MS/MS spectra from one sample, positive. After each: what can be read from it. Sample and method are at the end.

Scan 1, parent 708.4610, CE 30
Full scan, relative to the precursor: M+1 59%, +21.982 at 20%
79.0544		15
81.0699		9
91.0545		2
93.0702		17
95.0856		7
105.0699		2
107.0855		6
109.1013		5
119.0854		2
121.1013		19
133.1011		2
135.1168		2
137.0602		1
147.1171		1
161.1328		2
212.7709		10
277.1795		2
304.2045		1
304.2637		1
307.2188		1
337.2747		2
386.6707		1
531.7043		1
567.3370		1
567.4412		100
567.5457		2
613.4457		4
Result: [M+H]+ of PE 34:6, C39H66NO8P (rule-based lipid annotation). Retention 3.7 min.
Peaks:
  m/z 79.0544 C6H7+
  m/z 81.0699 C6H9+
  m/z 93.0702 C7H9+
  m/z 95.0856 C7H11+
  m/z 107.0855 C8H11+
  m/z 109.1013 C8H13+
  m/z 121.1013 C9H13+
  m/z 567.4412 C37H59O4+

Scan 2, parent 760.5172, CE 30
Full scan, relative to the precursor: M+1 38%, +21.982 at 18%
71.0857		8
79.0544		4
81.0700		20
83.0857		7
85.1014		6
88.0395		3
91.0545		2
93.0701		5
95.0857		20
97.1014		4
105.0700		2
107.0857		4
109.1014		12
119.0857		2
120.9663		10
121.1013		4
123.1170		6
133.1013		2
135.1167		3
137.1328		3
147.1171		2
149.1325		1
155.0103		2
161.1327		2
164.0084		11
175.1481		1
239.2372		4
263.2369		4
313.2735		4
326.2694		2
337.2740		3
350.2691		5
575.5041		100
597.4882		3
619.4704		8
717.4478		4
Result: Ion formula C40H75NO10P+; adduct and structure open. Class: Glycerophospholipids. Confidence 1.00. Retention 4.4 min.
Peaks:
  m/z 71.0857 C5H11+
  m/z 81.0700 C6H9+
  m/z 83.0857 C6H11+
  m/z 85.1014 C6H13+
  m/z 93.0701 C7H9+
  m/z 95.0857 C7H11+
  m/z 97.1014 C7H13+
  m/z 109.1014 C8H13+
  m/z 123.1170 C9H15+
  m/z 239.2372 C16H31O+
  m/z 313.2735 C19H37O3+
  m/z 350.2691 C21H36NO3+
  m/z 575.5041 C37H67O4+
  m/z 619.4704 C34H68O7P+

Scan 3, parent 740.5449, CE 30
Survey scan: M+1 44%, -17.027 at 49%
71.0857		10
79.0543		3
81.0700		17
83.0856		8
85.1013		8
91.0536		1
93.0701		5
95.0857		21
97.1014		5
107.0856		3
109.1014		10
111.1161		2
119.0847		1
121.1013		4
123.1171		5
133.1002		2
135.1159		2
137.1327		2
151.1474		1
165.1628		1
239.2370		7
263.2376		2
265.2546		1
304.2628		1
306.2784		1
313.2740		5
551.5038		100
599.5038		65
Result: Ion formula C38H79NO10P+; adduct and structure open. Class: Glycerophospholipids. This ion alone may not settle the call. Confidence 0.90. Retention 4.8 min.
Peaks:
  m/z 71.0857 C5H11+
  m/z 81.0700 C6H9+
  m/z 83.0856 C6H11+
  m/z 85.1013 C6H13+
  m/z 93.0701 C7H9+
  m/z 95.0857 C7H11+
  m/z 97.1014 C7H13+
  m/z 109.1014 C8H13+
  m/z 123.1171 C9H15+
  m/z 239.2370 C16H31O+
  m/z 313.2740 C19H37O3+
  m/z 551.5038 C35H67O4+

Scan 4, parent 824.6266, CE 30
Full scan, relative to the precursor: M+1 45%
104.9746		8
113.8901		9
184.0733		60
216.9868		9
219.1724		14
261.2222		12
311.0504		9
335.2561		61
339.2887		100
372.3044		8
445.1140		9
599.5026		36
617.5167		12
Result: No annotation. Retention 5.1 min.

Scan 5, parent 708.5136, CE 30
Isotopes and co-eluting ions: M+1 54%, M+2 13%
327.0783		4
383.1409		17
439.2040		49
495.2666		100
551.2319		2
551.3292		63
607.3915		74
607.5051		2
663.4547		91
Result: No annotation. Retention 6.0 min.

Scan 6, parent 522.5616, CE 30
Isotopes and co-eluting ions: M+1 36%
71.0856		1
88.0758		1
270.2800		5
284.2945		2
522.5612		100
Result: Ion formula C35H72NO+; adduct and structure open. Class: Fatty Acyls. Confidence 0.99. Retention 7.7 min.
Peaks:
  m/z 71.0856 C5H11+
  m/z 88.0758 C4H10NO+
  m/z 270.2800 C17H36NO+
  m/z 284.2945 C18H38NO+
  m/z 522.5612 precursor

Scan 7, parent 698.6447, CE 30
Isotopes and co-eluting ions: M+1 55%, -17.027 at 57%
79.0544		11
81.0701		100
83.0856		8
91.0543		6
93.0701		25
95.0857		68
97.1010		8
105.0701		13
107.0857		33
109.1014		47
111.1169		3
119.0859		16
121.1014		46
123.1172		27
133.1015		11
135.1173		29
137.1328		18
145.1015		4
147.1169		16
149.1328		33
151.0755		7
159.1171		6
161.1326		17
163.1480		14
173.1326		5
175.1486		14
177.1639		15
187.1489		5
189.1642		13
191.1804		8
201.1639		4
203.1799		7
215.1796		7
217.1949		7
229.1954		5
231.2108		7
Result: Ion C46H84NO3+; neutral C46H80O3, RDBE 7; structure open. Retention 8.3 min.
Peaks:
  m/z 79.0544 C6H7+
  m/z 81.0701 C6H9+
  m/z 83.0856 C6H11+
  m/z 91.0543 C7H7+
  m/z 93.0701 C7H9+
  m/z 95.0857 C7H11+
  m/z 97.1010 C7H13+
  m/z 105.0701 C8H9+
  m/z 107.0857 C8H11+
  m/z 109.1014 C8H13+
  m/z 119.0859 C9H11+
  m/z 121.1014 C9H13+
  m/z 123.1172 C9H15+
  m/z 133.1015 C10H13+
  m/z 135.1173 C10H15+
  m/z 137.1328 C10H17+
  m/z 145.1015 C11H13+
  m/z 147.1169 C11H15+
  m/z 149.1328 C11H17+
  m/z 151.0755 C9H11O2+
  m/z 159.1171 C12H15+
  m/z 161.1326 C12H17+
  m/z 163.1480 C12H19+
  m/z 173.1326 C13H17+
  m/z 175.1486 C13H19+
  m/z 177.1639 C13H21+
  m/z 187.1489 C14H19+
  m/z 189.1642 C14H21+
  m/z 191.1804 C14H23+
  m/z 201.1639 C15H21+
  m/z 203.1799 C15H23+
  m/z 215.1796 C16H23+
  m/z 217.1949 C16H25+
  m/z 229.1954 C17H25+
  m/z 231.2108 C17H27+

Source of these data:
Species: Arabidopsis thaliana
MS platform: Thermo Q Exactive HF hybrid Orbitrap
Sample: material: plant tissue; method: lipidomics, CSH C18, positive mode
Data set: Arabidopsis Nit1 knockout metabolomics
